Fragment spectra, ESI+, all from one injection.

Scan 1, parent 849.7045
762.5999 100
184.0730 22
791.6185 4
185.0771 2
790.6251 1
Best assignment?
Ion formula C47H98N2O8P+; adduct and structure open. Eluted at 427 s.
Peak formulas, by exact mass: 184.0730 = C5H15NO4P+; 762.5999 = C42H85NO8P+ loss of C5H13N

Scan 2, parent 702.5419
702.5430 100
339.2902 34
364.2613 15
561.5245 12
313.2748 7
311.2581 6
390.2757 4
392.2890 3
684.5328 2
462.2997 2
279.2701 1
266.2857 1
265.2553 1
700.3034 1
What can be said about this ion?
C39H77NO7P+; most likely C39H76NO7P as [M+H]+. No structure assigned. Likely class: Glycerophospholipids. Eluted at 428 s.
Peak formulas, by exact mass: 279.2701 = C19H35O+; 311.2581 = C19H35O3+; 313.2748 = C19H37O3+; 339.2902 = C21H39O3+; 364.2613 = C18H39NO4P+; 390.2757 = C20H41NO4P+; 462.2997 = C23H45NO6P+; 561.5245 = C37H69O3+; 684.5328 = C39H75NO6P+ loss of H2O; 702.5430 = precursor

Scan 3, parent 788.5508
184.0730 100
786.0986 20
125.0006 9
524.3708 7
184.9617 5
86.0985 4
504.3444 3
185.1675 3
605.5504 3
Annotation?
Not annotated. Eluted at 431 s.

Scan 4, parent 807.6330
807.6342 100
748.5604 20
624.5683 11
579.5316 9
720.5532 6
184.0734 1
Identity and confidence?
Lipid SM 40:2;O2 (C45H89N2O6P, [M+Na]+); chains and positions are not fixed. Eluted at 432 s.
Peak formulas, by exact mass: 748.5604 = C42H80NNaO6P+ loss of C3H9N; 807.6342 = precursor

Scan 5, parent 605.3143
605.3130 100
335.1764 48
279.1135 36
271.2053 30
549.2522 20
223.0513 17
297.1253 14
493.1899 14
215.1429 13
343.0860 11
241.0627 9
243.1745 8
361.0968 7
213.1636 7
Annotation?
C33H50O6P2, [M+H]+: Bis (2,4-di-tert-butylphenyl) pentaerythritol diphosphite or an isomer (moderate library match). CC(C)(C)c1ccc(OP2OCC3(CO2)COP(Oc2ccc(C(C)(C)C)cc2C(C)(C)C)OC3)c(C(C)(C)C)c1. Eluted at 435 s.
Peak formulas, by exact mass: 213.1636 = C16H21+; 215.1429 = C15H19O+; 243.1745 = C17H23O+; 271.2053 = C19H27O+; 605.3130 = precursor

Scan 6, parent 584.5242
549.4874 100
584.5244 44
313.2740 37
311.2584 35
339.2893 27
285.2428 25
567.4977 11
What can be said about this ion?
Lipid: DG 32:1 (C35H66O5, [M+NH4]+). Eluted at 445 s.
Peak formulas, by exact mass: 285.2428 = C17H33O3+; 311.2584 = C19H35O3+; 313.2740 = C19H37O3+; 339.2893 = C21H39O3+; 549.4874 = C35H65O4+ loss of H2O + NH3; 567.4977 = C35H67O5+ loss of NH3; 584.5244 = precursor

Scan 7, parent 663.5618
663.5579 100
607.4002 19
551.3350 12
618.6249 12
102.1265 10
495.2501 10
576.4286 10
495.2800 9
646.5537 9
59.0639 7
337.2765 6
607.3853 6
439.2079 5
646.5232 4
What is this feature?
Unassigned. Eluted at 449 s.

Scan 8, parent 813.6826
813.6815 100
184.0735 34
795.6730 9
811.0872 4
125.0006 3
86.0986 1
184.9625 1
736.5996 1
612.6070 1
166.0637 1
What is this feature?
Lipid: SM 42:2;O2 (C47H93N2O6P, [M+H]+). Sum composition; the individual chains are not resolved. Eluted at 457 s.
Peak formulas, by exact mass: 125.0006 = C2H6O4P+; 184.0735 = C5H15NO4P+; 795.6730 = C47H92N2O5P+ loss of H2O; 813.6815 = precursor

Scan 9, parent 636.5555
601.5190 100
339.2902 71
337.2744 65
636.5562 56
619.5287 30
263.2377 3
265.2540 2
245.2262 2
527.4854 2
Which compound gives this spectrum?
Lipid: DG 18:1_18:2 (C39H70O5, [M+NH4]+). Eluted at 458 s.
Peak formulas, by exact mass: 337.2744 = C21H37O3+; 339.2902 = C21H39O3+; 601.5190 = C39H69O4+ loss of H2O + NH3; 619.5287 = C39H71O5+ loss of NH3; 636.5562 = precursor

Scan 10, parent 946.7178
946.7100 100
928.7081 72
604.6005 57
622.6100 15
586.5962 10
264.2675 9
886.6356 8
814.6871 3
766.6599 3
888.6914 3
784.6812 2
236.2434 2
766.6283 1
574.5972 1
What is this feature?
Level 3: C52H99NO13 | [M+H]+ | Hex2Cer 18:1;O2/22:0 or isomer. Double-bond positions are not determined. Compound class: dihexosylceramide. Eluted at 460 s.
Peak formulas, by exact mass: 264.2675 = C18H34N+; 586.5962 = C40H76NO+; 604.6005 = C40H78NO2+; 766.6599 = C46H88NO7+; 928.7081 = C52H98NO12+ loss of H2O; 946.7100 = precursor

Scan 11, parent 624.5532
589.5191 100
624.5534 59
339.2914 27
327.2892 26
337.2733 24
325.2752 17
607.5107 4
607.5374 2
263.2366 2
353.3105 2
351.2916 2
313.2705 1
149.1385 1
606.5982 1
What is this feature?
diacylglycerol; DG 35:2; C38H70O5; [M+NH4]+. Only the total of carbons and double bonds is known. Eluted at 468 s.
Peak formulas, by exact mass: 325.2752 = C20H37O3+; 327.2892 = C20H39O3+; 337.2733 = C21H37O3+; 339.2914 = C21H39O3+; 589.5191 = C38H69O4+ loss of H2O + NH3; 624.5534 = precursor

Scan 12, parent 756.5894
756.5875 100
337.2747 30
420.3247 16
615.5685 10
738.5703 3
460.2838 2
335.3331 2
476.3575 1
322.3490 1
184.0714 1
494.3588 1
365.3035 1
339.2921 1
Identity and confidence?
C43H83NO7P+; most likely C43H82NO7P as [M+H]+. No structure assigned. Likely class: Glycerophospholipids. Eluted at 468 s.
Peak formulas, by exact mass: 335.3331 = C23H43O+; 337.2747 = C21H37O3+; 420.3247 = C22H47NO4P+; 460.2838 = C23H43NO6P+; 615.5685 = C41H75O3+; 756.5875 = precursor

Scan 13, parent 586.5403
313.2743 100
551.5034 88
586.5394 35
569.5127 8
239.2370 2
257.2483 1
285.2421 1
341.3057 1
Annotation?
Fragments are those of a diacylglycerol. Mass fits DG 16:0_16:0, C35H68O5, as [M+NH4]+. The spectrum gives chain length, not branching or attachment site. Eluted at 471 s.
Peak formulas, by exact mass: 313.2743 = C19H37O3+; 551.5034 = C35H67O4+ loss of H2O + NH3; 569.5127 = C35H69O5+ loss of NH3; 586.5394 = precursor

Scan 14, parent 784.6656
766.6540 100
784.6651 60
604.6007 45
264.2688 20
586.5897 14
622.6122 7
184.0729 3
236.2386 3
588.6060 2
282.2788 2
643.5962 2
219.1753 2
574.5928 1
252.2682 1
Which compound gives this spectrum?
C46H90NO8+; most likely C46H89NO8 as [M+H]+. No structure assigned. Eluted at 474 s.
Peak formulas, by exact mass: 264.2688 = C18H34N+; 586.5897 = C40H76NO+; 604.6007 = C40H78NO2+; 622.6122 = C40H80NO3+; 766.6540 = C46H88NO7+ loss of H2O; 784.6651 = precursor

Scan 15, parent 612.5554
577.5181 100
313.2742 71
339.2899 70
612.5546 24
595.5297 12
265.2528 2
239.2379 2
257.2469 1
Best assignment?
diacylglycerol; DG 16:0_18:1; C37H70O5; [M+NH4]+. Eluted at 476 s.
Peak formulas, by exact mass: 313.2742 = C19H37O3+; 339.2899 = C21H39O3+; 577.5181 = C37H69O4+ loss of H2O + NH3; 595.5297 = C37H71O5+ loss of NH3; 612.5546 = precursor

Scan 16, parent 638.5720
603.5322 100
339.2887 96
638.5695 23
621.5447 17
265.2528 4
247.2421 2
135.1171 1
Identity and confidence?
[M+NH4]+ of DG 18:1_18:1, C39H72O5 (rule-based lipid annotation). Eluted at 481 s.
Peak formulas, by exact mass: 265.2528 = C18H33O+; 339.2887 = C21H39O3+; 603.5322 = C39H71O4+ loss of H2O + NH3; 621.5447 = C39H73O5+ loss of NH3; 638.5695 = precursor

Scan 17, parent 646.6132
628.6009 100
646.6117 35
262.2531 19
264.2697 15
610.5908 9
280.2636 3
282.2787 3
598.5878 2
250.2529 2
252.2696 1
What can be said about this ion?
C42H80NO3+; most likely C42H79NO3 as [M+H]+. No structure assigned. Likely class: Sphingolipids. Eluted at 486 s.
Peak formulas, by exact mass: 262.2531 = C18H32N+; 264.2697 = C18H34N+; 610.5908 = C42H76NO+ loss of 2 H2O; 628.6009 = C42H78NO2+ loss of H2O; 646.6117 = precursor

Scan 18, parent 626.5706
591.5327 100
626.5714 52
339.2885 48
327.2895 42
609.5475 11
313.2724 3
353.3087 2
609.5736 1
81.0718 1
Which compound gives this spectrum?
DG 17:0_18:1, C38H72O5, [M+NH4]+; diacylglycerol by its class-specific fragments. Eluted at 489 s.
Peak formulas, by exact mass: 327.2895 = C20H39O3+; 339.2885 = C21H39O3+; 591.5327 = C38H71O4+ loss of H2O + NH3; 609.5475 = C38H73O5+ loss of NH3; 626.5714 = precursor

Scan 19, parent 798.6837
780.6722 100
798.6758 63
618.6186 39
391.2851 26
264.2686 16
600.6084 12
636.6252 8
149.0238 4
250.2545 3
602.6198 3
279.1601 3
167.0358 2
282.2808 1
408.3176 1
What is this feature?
Formula only (level 4): C47H91NO8, [M+H]+. Eluted at 489 s.
Peak formulas, by exact mass: 264.2686 = C18H34N+; 391.2851 = C24H39O4+; 600.6084 = C41H78NO+; 618.6186 = C41H80NO2+; 780.6722 = C47H90NO7+ loss of H2O; 798.6758 = precursor

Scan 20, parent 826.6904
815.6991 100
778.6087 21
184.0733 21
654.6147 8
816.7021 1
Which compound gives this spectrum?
Unassigned. Eluted at 489 s.

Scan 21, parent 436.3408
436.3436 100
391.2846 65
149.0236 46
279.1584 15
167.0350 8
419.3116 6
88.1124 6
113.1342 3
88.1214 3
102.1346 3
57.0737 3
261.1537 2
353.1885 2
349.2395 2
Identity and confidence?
C26H46NO4+; most likely C26H42O4 as [M+NH4]+. No structure assigned. Likely class: Benzene and substituted derivatives. Eluted at 496 s.
Peak formulas, by exact mass: 149.0236 = C8H5O3+; 167.0350 = C8H7O4+; 279.1584 = C16H23O4+; 391.2846 = C24H39O4+ loss of C2H7N; 436.3436 = precursor

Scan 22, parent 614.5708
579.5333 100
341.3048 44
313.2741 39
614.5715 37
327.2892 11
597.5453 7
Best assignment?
[M+NH4]+ of DG 16:0_18:0, C37H72O5 (rule-based lipid annotation). Eluted at 502 s.
Peak formulas, by exact mass: 313.2741 = C19H37O3+; 327.2892 = C20H39O3+; 341.3048 = C21H41O3+; 579.5333 = C37H71O4+ loss of H2O + NH3; 597.5453 = C37H73O5+ loss of NH3; 614.5715 = precursor

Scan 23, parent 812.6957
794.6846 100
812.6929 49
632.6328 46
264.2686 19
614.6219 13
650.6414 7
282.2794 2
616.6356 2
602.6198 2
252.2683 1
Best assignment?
C48H94NO8+; most likely C48H93NO8 as [M+H]+. No structure assigned. Likely class: Sphingolipids. Eluted at 502 s.
Peak formulas, by exact mass: 264.2686 = C18H34N+; 614.6219 = C42H80NO+; 632.6328 = C42H82NO2+; 794.6846 = C48H92NO7+ loss of H2O; 812.6929 = precursor

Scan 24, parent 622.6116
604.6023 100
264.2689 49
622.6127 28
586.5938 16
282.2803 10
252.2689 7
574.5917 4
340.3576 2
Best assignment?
[M+H]+ of Cer 18:1;O2/22:0, C40H79NO3 (rule-based lipid annotation). Double-bond positions are not determined. Eluted at 505 s.
Peak formulas, by exact mass: 252.2689 = C17H34N+; 264.2689 = C18H34N+; 282.2803 = C18H36NO+; 574.5917 = C39H76NO+ loss of CH4O2; 586.5938 = C40H76NO+ loss of 2 H2O; 604.6023 = C40H78NO2+ loss of H2O; 622.6127 = precursor

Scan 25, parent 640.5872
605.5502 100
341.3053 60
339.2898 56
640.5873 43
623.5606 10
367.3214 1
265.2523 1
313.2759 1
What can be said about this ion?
[M+NH4]+ of DG 18:0_18:1, C39H74O5 (rule-based lipid annotation). Double-bond positions are not determined. Eluted at 505 s.
Peak formulas, by exact mass: 339.2898 = C21H39O3+; 341.3053 = C21H41O3+; 605.5502 = C39H73O4+ loss of H2O + NH3; 623.5606 = C39H75O5+ loss of NH3; 640.5873 = precursor

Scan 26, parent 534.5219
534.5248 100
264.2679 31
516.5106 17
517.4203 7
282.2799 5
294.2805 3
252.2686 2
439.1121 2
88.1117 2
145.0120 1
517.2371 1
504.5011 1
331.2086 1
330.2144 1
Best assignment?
ceramide; Cer 18:1;O2/17:0; C35H69NO3; [M+H-H2O]+. Double-bond positions are not determined. Eluted at 509 s.
Peak formulas, by exact mass: 88.1117 = C5H14N+; 252.2686 = C17H34N+; 264.2679 = C18H34N+; 282.2799 = C18H36NO+; 294.2805 = C19H36NO+; 534.5248 = precursor

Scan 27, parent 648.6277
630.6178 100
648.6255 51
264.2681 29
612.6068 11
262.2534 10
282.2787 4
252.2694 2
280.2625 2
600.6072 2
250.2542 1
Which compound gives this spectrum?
Ion formula C42H82NO3+; adduct and structure open. Likely class: Sphingolipids. Eluted at 510 s.
Peak formulas, by exact mass: 262.2534 = C18H32N+; 264.2681 = C18H34N+; 612.6068 = C42H78NO+ loss of 2 H2O; 630.6178 = C42H80NO2+ loss of H2O; 648.6255 = precursor

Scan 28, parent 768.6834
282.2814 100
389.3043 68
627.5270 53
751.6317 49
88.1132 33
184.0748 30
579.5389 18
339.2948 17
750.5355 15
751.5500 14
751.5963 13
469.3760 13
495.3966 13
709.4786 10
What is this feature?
No confident match or formula. Eluted at 513 s.

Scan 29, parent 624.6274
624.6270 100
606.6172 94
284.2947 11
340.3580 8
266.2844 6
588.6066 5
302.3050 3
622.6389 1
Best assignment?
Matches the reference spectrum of Cer 40:0;O2: C40H81NO3, ion [M+H]+. Sum composition; the individual chains are not resolved. Eluted at 514 s.
Peak formulas, by exact mass: 266.2844 = C18H36N+; 284.2947 = C18H38NO+; 302.3050 = C18H40NO2+; 340.3580 = C22H46NO+; 588.6066 = C40H78NO+ loss of 2 H2O; 606.6172 = C40H80NO2+ loss of H2O; 624.6270 = precursor

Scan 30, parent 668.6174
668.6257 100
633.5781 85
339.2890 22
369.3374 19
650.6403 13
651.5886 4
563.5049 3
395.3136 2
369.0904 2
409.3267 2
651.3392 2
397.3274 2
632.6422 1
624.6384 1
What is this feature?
diacylglycerol; DG 18:1_20:0; C41H78O5; [M+NH4]+. Chain lengths come from the fragments; sn-positions and double-bond positions are open. Eluted at 515 s.
Peak formulas, by exact mass: 339.2890 = C21H39O3+; 369.3374 = C23H45O3+; 668.6257 = precursor

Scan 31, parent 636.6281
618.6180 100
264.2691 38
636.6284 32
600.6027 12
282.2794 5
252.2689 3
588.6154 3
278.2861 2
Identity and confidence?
Head-group and chain ions give ceramide: Cer 18:1;O2/23:0, C41H81NO3, [M+H]+. Double-bond positions are not determined. Eluted at 517 s.
Peak formulas, by exact mass: 264.2691 = C18H34N+; 282.2794 = C18H36NO+; 618.6180 = C41H80NO2+ loss of H2O; 636.6284 = precursor

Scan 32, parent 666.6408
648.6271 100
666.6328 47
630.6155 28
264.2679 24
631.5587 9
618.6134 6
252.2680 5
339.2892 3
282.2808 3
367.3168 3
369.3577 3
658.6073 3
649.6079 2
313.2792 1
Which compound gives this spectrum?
Lipid Cer 42:1;O3 (C42H83NO4, [M+H]+); chains and positions are not fixed. Eluted at 520 s.
Peak formulas, by exact mass: 252.2680 = C17H34N+; 264.2679 = C18H34N+; 630.6155 = C42H80NO2+ loss of 2 H2O; 648.6271 = C42H82NO3+ loss of H2O; 666.6328 = precursor

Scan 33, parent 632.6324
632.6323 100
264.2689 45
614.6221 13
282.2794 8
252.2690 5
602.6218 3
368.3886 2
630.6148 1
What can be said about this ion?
Ion formula C42H82NO2+; adduct and structure open. Likely class: Sphingolipids. Eluted at 532 s.
Peak formulas, by exact mass: 252.2690 = C17H34N+; 264.2689 = C18H34N+; 282.2794 = C18H36NO+; 602.6218 = C41H80NO+ loss of CH2O; 614.6221 = C42H80NO+ loss of H2O; 632.6323 = precursor

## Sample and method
Organism or sample type: Homo sapiens
Method: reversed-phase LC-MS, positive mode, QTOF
Clinical group: scleroderma, low risk of PAH
Material: plasma
Treatment: peak exercise
Project: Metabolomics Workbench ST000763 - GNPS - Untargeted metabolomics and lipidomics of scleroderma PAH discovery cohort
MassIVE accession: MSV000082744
